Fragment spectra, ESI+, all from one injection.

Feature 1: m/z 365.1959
67.0551 16 C5H7+
69.0343 14 C4H5O+
81.0706 19 C6H9+
85.0290 14 C4H5O2+
91.0550 14 C7H7+
93.0705 26 C7H9+
95.0862 56 C7H11+
97.0291 20 C5H5O2+
105.0703 28 C8H9+
107.0861 19 C8H11+
119.0858 54 C9H11+
123.0807 100 C8H11O+
133.1014 40 C10H13+
141.0912 17 C8H13O2+
143.0856 10 C11H11+
147.0805 25 C10H11O+
161.0962 22 C11H13O+
165.0911 26 C10H13O2+
179.1068 21 C11H15O2+
189.0910 19 C12H13O2+
207.1019 29 C12H15O3+
225.1122 32 C12H17O4+
-> Composition C20H29O6+; not identified further. (p = 1.00). Energy setting: 27.5.

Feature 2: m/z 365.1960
67.0550 12 C5H7+
69.0343 17 C4H5O+
81.0706 14 C6H9+
85.0291 20 C4H5O2+
91.0549 15 C7H7+
93.0705 24 C7H9+
95.0861 33 C7H11+
97.0289 27 C5H5O2+
105.0188 12 C3H5O4+
105.0703 23 C8H9+
107.0860 17 C8H11+
119.0858 69 C9H11+
123.0807 32 C8H11O+
133.1013 50 C10H13+
147.0805 38 C10H11O+
161.0965 29 C11H13O+
165.0911 40 C10H13O2+
179.1068 30 C11H15O2+
185.0963 15 C13H13O+
189.0910 27 C12H13O2+
207.1017 54 C12H15O3+
225.1122 100 C12H17O4+
-> Composition C20H29O6+; not identified further. (p = 0.99). Energy setting: 27.5.

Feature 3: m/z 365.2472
67.0550 32 C5H7+
79.0550 24 C6H7+
81.0706 33 C6H9+
91.0548 31 C7H7+
93.0705 43 C7H9+
95.0496 32 C6H7O+
95.0861 27 C7H11+
105.0702 44 C8H9+
107.0859 25 C8H11+
109.1016 21 C8H13+
119.0858 40 C9H11+
121.1014 31 C9H13+
131.0857 33 C10H11+
143.0859 20 C11H11+
145.1013 28 C11H13+
157.1012 28 C12H13+
171.1166 19 C13H15+
173.1327 35 C13H17+
183.1164 20 C14H15+
191.1432 26 C13H19O+
347.2375 28 C25H31O+ (loss of H2O)
365.2472 100 C25H33O2+ precursor
-> Composition C25H33O2+; not identified further. (p = 1.00). Energy setting: 27.5.

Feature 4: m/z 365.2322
55.0551 12 C4H7+
57.0343 55 C3H5O+
67.0550 57 C5H7+
69.0707 16 C5H9+
79.0549 28 C6H7+
81.0705 31 C6H9+
85.0654 41 C5H9O+
91.0548 23 C7H7+
93.0704 29 C7H9+
95.0496 61 C6H7O+
95.0860 21 C7H11+
105.0702 22 C8H9+
107.0859 22 C8H11+
109.0651 52 C7H9O+
113.0600 100 C6H9O2+
119.0858 17 C9H11+
131.0858 18 C10H11+
135.0805 38 C9H11O+
217.1588 17 C15H21O+
273.1850 30 C18H25O2+ (loss of C3H8O3)
291.1953 60 C18H27O3+ (loss of C3H6O2)
365.2333 54 C21H33O5+ precursor
-> Composition C21H33O5+; not identified further. (p = 0.99). Energy setting: 27.5.

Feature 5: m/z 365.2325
55.0552 29 C4H7+
57.0344 14 C3H5O+
67.0550 35 C5H7+
69.0344 13 C4H5O+
69.0707 41 C5H9+
79.0549 28 C6H7+
81.0706 29 C6H9+
91.0548 20 C7H7+
93.0705 25 C7H9+
95.0497 14 C6H7O+
95.0860 20 C7H11+
97.0290 19 C5H5O2+
97.1017 17 C7H13+
105.0703 22 C8H9+
107.0859 23 C8H11+
109.1017 15 C8H13+
119.0858 18 C9H11+
125.0963 15 C8H13O+
223.1328 34 C13H19O3+
284.1277 15
291.1956 100 C18H27O3+ (loss of C3H6O2)
365.2321 68 C21H33O5+ precursor
-> Composition C21H33O5+; not identified further. (p = 0.99). Energy setting: 27.5.

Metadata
Source given for the study: Solidago canadensis
Acquired on: Q Exactive
Title: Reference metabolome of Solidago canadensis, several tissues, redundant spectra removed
